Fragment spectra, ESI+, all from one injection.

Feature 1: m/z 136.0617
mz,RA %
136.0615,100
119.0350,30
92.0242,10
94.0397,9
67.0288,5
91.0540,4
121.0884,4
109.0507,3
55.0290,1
Composition C5H6N5+; not identified further. Eluted at 1.8 min. Energy setting: 35.
Fragment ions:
- 55.0290 = C2H3N2+ (C3H3N3 lost)
- 67.0288 = C3H3N2+ (C2H3N3 lost)
- 92.0242 = C4H2N3+ (CH4N2 lost)
- 94.0397 = C4H4N3+ (CH2N2 lost)
- 109.0507 = C4H5N4+ (HCN lost)
- 119.0350 = C5H3N4+ (NH3 lost)
- 136.0615 = precursor

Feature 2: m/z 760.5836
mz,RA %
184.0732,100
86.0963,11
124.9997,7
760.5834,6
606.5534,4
PC 34:1, C42H82NO8P, [M+H]+; phosphatidylcholine by its class-specific fragments. Eluted at 1.8 min. Energy setting: 35.
Fragment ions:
- 86.0963 = C5H12N+
- 124.9997 = C2H6O4P+
- 184.0732 = C5H15NO4P+
- 760.5834 = precursor

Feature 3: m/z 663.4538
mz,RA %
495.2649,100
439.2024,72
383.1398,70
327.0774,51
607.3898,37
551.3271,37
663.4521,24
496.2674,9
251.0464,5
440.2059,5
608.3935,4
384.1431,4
Tris(2,4-di-tert-butylphenyl)phosphate, C42H63O4P, [M+H]+, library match (level 2). SMILES CC(C)(C)c1ccc(OP(=O)(Oc2ccc(C(C)(C)C)cc2C(C)(C)C)Oc2ccc(C(C)(C)C)cc2C(C)(C)C)c(C(C)(C)C)c1. Class: Organic phosphoric acids and derivatives. Eluted at 1.8 min. Energy setting: 35.
Fragment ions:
- 327.0774 = C18H16O4P+
- 383.1398 = C22H24O4P+
- 439.2024 = C26H32O4P+
- 495.2649 = C30H40O4P+
- 551.3271 = C34H48O4P+
- 607.3898 = C38H56O4P+ (C4H8 lost)
- 663.4521 = precursor

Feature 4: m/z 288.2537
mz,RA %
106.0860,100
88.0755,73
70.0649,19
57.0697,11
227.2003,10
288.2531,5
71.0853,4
Lauryl diethanolamide, C16H33NO3, [M+H]+, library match (level 2). SMILES CCCCCCCCCCCC(=O)N(CCO)CCO Chain, branch and double-bond positions are not determined. (Lipids and lipid-like molecules / Fatty Acyls). Eluted at 1.8 min. Energy setting: 35.
Fragment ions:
- 57.0697 = C4H9+
- 70.0649 = C4H8N+
- 71.0853 = C5H11+
- 88.0755 = C4H10NO+
- 106.0860 = C4H12NO2+
- 227.2003 = C14H27O2+ (C2H7NO lost)
- 288.2531 = precursor

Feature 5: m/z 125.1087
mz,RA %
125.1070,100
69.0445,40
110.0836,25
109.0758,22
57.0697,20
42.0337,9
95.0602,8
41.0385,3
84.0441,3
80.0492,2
Composition C7H13N2+; not identified further. Eluted at 1.8 min. Energy setting: 35.
Fragment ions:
- 41.0385 = C3H5+ (C4H8N2 lost)
- 42.0337 = C2H4N+ (C5H9N lost)
- 57.0697 = C4H9+ (C3H4N2 lost)
- 69.0445 = C3H5N2+ (C4H8 lost)
- 80.0492 = C5H6N+ (C2H7N lost)
- 95.0602 = C5H7N2+ (C2H6 lost)
- 109.0758 = C6H9N2+ (CH4 lost)
- 125.1070 = precursor

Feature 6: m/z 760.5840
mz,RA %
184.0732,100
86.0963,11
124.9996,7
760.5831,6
phosphatidylcholine; PC 34:1; C42H82NO8P; [M+H]+. Eluted at 1.9 min. Energy setting: 35.
Fragment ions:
- 86.0963 = C5H12N+
- 124.9996 = C2H6O4P+
- 184.0732 = C5H15NO4P+
- 760.5831 = precursor

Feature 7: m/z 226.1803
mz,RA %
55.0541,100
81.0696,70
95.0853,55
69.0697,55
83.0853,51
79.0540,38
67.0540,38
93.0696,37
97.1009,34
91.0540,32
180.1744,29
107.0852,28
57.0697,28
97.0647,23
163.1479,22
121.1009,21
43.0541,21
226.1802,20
Composition C13H24NO2+; not identified further. Eluted at 1.8 min. Energy setting: 35.
Fragment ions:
- 43.0541 = C3H7+
- 55.0541 = C4H7+
- 57.0697 = C4H9+
- 67.0540 = C5H7+
- 69.0697 = C5H9+
- 79.0540 = C6H7+
- 81.0696 = C6H9+
- 83.0853 = C6H11+
- 91.0540 = C7H7+
- 93.0696 = C7H9+
- 95.0853 = C7H11+
- 97.0647 = C6H9O+
- 97.1009 = C7H13+
- 107.0852 = C8H11+
- 121.1009 = C9H13+
- 163.1479 = C12H19+ (CH5NO2 lost)
- 180.1744 = C12H22N+ (CH2O2 lost)
- 226.1802 = precursor

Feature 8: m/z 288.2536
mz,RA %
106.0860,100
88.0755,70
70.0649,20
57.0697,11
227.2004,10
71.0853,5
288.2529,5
C16H33NO3, seen as [M+H]+. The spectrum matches Lauryl diethanolamide, CCCCCCCCCCCC(=O)N(CCO)CCO (MSI level 2). Chain isomers are possible. (Fatty Acyls). Eluted at 1.8 min. Energy setting: 35.
Fragment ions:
- 57.0697 = C4H9+
- 70.0649 = C4H8N+
- 71.0853 = C5H11+
- 88.0755 = C4H10NO+
- 106.0860 = C4H12NO2+
- 227.2004 = C14H27O2+ (C2H7NO lost)
- 288.2529 = precursor

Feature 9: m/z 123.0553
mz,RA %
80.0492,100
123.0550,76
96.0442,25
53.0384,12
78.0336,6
Putatively Nicotinamide (C6H6N2O, [M+H]+): NC(=O)c1cccnc1. Class: Organoheterocyclic compounds > Pyridines and derivatives. Eluted at 1.8 min. Energy setting: 35.
Fragment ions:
- 53.0384 = C4H5+ (C2H2N2O lost)
- 78.0336 = C5H4N+ (CH3NO lost)
- 80.0492 = C5H6N+ (HNCO lost)
- 96.0442 = C5H6NO+ (HCN lost)
- 123.0550 = precursor

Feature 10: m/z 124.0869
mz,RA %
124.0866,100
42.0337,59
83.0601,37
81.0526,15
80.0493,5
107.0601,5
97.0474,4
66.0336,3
Composition C6H10N3+; not identified further. Eluted at 1.8 min. Energy setting: 35.
Fragment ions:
- 42.0337 = C2H4N+ (C4H6N2 lost)
- 66.0336 = C4H4N+ (C2H6N2 lost)
- 80.0493 = C5H6N+ (CH4N2 lost)
- 83.0601 = C4H7N2+ (C2H3N lost)
- 107.0601 = C6H7N2+ (NH3 lost)
- 124.0866 = precursor

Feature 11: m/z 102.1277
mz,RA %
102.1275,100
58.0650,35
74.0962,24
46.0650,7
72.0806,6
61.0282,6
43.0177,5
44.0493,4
Composition C6H16N+; not identified further. Class: Organonitrogen compounds. Eluted at 1.8 min. Energy setting: 35.
Fragment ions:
- 44.0493 = C2H6N+ (C4H10 lost)
- 46.0650 = C2H8N+ (C4H8 lost)
- 58.0650 = C3H8N+ (C3H8 lost)
- 72.0806 = C4H10N+ (C2H6 lost)
- 74.0962 = C4H12N+ (C2H4 lost)
- 102.1275 = precursor

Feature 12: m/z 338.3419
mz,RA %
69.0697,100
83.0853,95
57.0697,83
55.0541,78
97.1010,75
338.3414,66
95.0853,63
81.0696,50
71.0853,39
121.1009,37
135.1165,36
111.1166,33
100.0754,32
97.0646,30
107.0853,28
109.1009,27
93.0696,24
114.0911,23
Likely formula C22H43NO ([M+H]+, ion C22H44NO+). Class: Fatty Acyls. Eluted at 1.8 min. Energy setting: 35.
Fragment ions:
- 55.0541 = C4H7+
- 57.0697 = C4H9+
- 69.0697 = C5H9+
- 71.0853 = C5H11+
- 81.0696 = C6H9+
- 83.0853 = C6H11+
- 93.0696 = C7H9+
- 95.0853 = C7H11+
- 97.0646 = C6H9O+
- 97.1010 = C7H13+
- 100.0754 = C5H10NO+
- 107.0853 = C8H11+
- 109.1009 = C8H13+
- 111.1166 = C8H15+
- 114.0911 = C6H12NO+
- 121.1009 = C9H13+
- 135.1165 = C10H15+
- 338.3414 = precursor

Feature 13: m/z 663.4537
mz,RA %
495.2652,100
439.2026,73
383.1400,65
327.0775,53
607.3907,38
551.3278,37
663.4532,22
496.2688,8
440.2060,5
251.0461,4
Level 3: C42H63O4P | [M+H]+ | Tris(2,4-di-tert-butylphenyl)phosphate or isomer | CC(C)(C)c1ccc(OP(=O)(Oc2ccc(C(C)(C)C)cc2C(C)(C)C)Oc2ccc(C(C)(C)C)cc2C(C)(C)C)c(C(C)(C)C)c1. Eluted at 1.7 min. Energy setting: 35.
Fragment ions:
- 327.0775 = C18H16O4P+
- 383.1400 = C22H24O4P+
- 439.2026 = C26H32O4P+
- 495.2652 = C30H40O4P+
- 551.3278 = C34H48O4P+
- 607.3907 = C38H56O4P+ (C4H8 lost)
- 663.4532 = precursor

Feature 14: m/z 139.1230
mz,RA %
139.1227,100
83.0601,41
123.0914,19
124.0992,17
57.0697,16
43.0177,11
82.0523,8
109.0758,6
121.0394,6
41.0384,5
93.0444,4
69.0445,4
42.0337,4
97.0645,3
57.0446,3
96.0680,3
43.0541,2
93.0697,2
Composition C8H15N2+; not identified further. Eluted at 1.8 min. Energy setting: 35.
Fragment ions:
- 41.0384 = C3H5+ (C5H10N2 lost)
- 42.0337 = C2H4N+ (C6H11N lost)
- 43.0541 = C3H7+ (C5H8N2 lost)
- 57.0446 = C2H5N2+ (C6H10 lost)
- 57.0697 = C4H9+ (C4H6N2 lost)
- 69.0445 = C3H5N2+ (C5H10 lost)
- 83.0601 = C4H7N2+ (C4H8 lost)
- 93.0697 = C7H9+ (CH6N2 lost)
- 109.0758 = C6H9N2+ (C2H6 lost)
- 123.0914 = C7H11N2+ (CH4 lost)
- 139.1227 = precursor
Ranked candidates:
- 5-tert-butyl-2-methyl-1H-imidazole, Cc1ncc(C(C)(C)C)[nH]1 as [M+H]+ (5%)
- C4mim, CCCCn1cc[n+](C)c1 as [M]+ (4%)
- 2-tert-butyl-1,4-dihydropyrazine, CC(C)(C)C1=CNC=CN1 as [M+H]+ (3%)
- other (88%)

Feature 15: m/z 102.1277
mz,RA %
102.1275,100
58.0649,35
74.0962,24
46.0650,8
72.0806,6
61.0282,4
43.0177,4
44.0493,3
Composition C6H16N+; not identified further. Class: Organonitrogen compounds. Eluted at 1.9 min. Energy setting: 35.
Fragment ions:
- 44.0493 = C2H6N+ (C4H10 lost)
- 46.0650 = C2H8N+ (C4H8 lost)
- 58.0649 = C3H8N+ (C3H8 lost)
- 72.0806 = C4H10N+ (C2H6 lost)
- 74.0962 = C4H12N+ (C2H4 lost)
- 102.1275 = precursor

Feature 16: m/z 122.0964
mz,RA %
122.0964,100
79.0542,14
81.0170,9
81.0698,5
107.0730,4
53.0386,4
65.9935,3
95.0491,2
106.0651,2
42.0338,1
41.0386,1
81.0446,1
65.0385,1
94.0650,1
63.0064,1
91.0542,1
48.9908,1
Composition C8H12N+; not identified further. Class: Pyridines and derivatives. Eluted at 1.8 min. Energy setting: 35.
Fragment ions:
- 41.0386 = C3H5+ (C5H7N lost)
- 42.0338 = C2H4N+ (C6H8 lost)
- 53.0386 = C4H5+ (C4H7N lost)
- 65.0385 = C5H5+ (C3H7N lost)
- 79.0542 = C6H7+ (C2H5N lost)
- 81.0698 = C6H9+ (C2H3N lost)
- 91.0542 = C7H7+ (CH5N lost)
- 94.0650 = C6H8N+ (C2H4 lost)
- 106.0651 = C7H8N+ (CH4 lost)
- 107.0730 = C7H9N+•
- 122.0964 = precursor

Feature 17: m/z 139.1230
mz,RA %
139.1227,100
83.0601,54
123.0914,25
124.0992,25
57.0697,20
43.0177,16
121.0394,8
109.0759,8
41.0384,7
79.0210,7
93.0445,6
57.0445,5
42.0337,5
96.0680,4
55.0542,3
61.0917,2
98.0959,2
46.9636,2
Composition C8H15N2+; not identified further. Eluted at 1.8 min. Energy setting: 35.
Fragment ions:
- 41.0384 = C3H5+ (C5H10N2 lost)
- 42.0337 = C2H4N+ (C6H11N lost)
- 55.0542 = C4H7+ (C4H8N2 lost)
- 57.0445 = C2H5N2+ (C6H10 lost)
- 57.0697 = C4H9+ (C4H6N2 lost)
- 83.0601 = C4H7N2+ (C4H8 lost)
- 98.0959 = C6H12N+ (C2H3N lost)
- 109.0759 = C6H9N2+ (C2H6 lost)
- 123.0914 = C7H11N2+ (CH4 lost)
- 139.1227 = precursor
Ranked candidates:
- 5-tert-butyl-2-methyl-1H-imidazole, Cc1ncc(C(C)(C)C)[nH]1 as [M+H]+ (5%)
- C4mim, CCCCn1cc[n+](C)c1 as [M]+ (4%)
- 2-tert-butyl-1,4-dihydropyrazine, CC(C)(C)C1=CNC=CN1 as [M+H]+ (3%)
- other (88%)

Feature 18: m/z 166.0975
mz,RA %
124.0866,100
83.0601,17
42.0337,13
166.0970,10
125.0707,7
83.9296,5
Likely formula C8H11N3O ([M+H]+, ion C8H12N3O+). Class: Organonitrogen compounds. Eluted at 1.7 min. Energy setting: 35.
Fragment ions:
- 42.0337 = C2H4N+
- 83.0601 = C4H7N2+ (C4H5NO lost)
- 124.0866 = C6H10N3+ (C2H2O lost)
- 125.0707 = C6H9N2O+ (C2H3N lost)
- 166.0970 = precursor

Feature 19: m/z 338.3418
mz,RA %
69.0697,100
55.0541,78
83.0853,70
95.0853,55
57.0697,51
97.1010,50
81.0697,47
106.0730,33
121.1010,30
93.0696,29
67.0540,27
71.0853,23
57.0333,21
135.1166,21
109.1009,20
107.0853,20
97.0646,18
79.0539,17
C22H43NO, [M+H]+: FA 22:1 amide or an isomer (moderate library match). Eluted at 1.7 min. Energy setting: 35.
Fragment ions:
- 55.0541 = C4H7+
- 57.0333 = C3H5O+
- 57.0697 = C4H9+
- 67.0540 = C5H7+
- 69.0697 = C5H9+
- 71.0853 = C5H11+
- 81.0697 = C6H9+
- 83.0853 = C6H11+
- 93.0696 = C7H9+
- 95.0853 = C7H11+
- 97.0646 = C6H9O+
- 97.1010 = C7H13+
- 107.0853 = C8H11+
- 109.1009 = C8H13+
- 121.1010 = C9H13+
- 135.1166 = C10H15+

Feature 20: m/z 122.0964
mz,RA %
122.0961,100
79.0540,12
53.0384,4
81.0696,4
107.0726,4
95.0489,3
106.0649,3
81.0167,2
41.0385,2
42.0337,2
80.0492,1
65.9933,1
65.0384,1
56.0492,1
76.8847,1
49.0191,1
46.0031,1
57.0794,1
Composition C8H12N+; not identified further. Class: Pyridines and derivatives. Eluted at 1.8 min. Energy setting: 35.
Fragment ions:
- 41.0385 = C3H5+ (C5H7N lost)
- 42.0337 = C2H4N+ (C6H8 lost)
- 53.0384 = C4H5+ (C4H7N lost)
- 56.0492 = C3H6N+ (C5H6 lost)
- 65.0384 = C5H5+ (C3H7N lost)
- 79.0540 = C6H7+ (C2H5N lost)
- 80.0492 = C5H6N+ (C3H6 lost)
- 81.0696 = C6H9+ (C2H3N lost)
- 106.0649 = C7H8N+ (CH4 lost)
- 107.0726 = C7H9N+•
- 122.0961 = precursor

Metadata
Species: Homo sapiens
Acquired on: Thermo Orbitrap Fusion Lumos Tribrid
Sample metadata: method: HILIC positive mode; treatment: rapamycin (mTOR inhibitor); health: leukemia, short-term responder to CD19 CAR T therapy; material: CAR-T cells; outcome: Short term responders
Project: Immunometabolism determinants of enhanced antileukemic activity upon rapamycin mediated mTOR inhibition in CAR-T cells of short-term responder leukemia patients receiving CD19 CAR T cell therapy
